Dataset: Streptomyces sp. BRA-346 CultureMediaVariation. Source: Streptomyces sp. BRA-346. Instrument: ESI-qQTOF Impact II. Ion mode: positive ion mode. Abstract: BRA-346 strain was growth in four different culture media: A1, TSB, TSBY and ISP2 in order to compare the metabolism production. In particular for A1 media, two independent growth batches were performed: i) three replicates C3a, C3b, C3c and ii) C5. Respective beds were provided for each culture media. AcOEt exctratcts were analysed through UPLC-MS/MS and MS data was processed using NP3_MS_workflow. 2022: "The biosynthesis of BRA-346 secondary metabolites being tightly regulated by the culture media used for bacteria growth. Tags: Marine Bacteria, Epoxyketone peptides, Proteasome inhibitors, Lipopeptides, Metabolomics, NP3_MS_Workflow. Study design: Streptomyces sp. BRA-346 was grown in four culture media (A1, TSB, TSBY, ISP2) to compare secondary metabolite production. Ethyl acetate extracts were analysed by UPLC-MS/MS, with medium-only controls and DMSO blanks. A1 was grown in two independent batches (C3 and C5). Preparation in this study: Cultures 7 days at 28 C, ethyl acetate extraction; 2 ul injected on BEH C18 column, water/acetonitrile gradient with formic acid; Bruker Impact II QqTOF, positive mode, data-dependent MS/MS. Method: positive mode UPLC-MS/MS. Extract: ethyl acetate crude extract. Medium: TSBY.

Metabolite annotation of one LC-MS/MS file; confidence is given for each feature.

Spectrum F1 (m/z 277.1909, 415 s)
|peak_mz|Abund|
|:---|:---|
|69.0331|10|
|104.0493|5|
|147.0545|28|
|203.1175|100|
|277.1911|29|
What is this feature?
Likely formula C16H24N2O2 ([M+H]+, ion C16H25N2O2+).
Fragment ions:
  69.0331 C4H5O+
  104.0493 C7H6N+
  147.0545 C8H7N2O+
  203.1175 C12H15N2O+
  277.1911 precursor
Ranked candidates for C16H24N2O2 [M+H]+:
  CCCCN(CCCC)C(=N)c1ccccc1C(=O)O (in silico) 14%
  CCCCN(C=Nc1ccccc1C(=O)O)CCCC (in silico) 5%
  3,3-dibutoxyisoindol-1-amine, CCCCOC1(OCCCC)N=C(N)c2ccccc21 4%
  other 77%

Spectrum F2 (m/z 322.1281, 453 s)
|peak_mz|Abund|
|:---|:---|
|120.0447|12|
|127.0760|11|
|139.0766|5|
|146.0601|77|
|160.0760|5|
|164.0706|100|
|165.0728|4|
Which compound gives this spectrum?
The ion is C16H20NO6+.
Fragment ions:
  120.0447 C7H6NO+
  127.0760 C7H11O2+
  146.0601 C9H8NO+
  160.0760 C10H10NO+
  164.0706 C9H10NO2+

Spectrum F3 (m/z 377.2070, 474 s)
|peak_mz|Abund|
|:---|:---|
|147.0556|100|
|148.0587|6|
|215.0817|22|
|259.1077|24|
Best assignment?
No annotation.
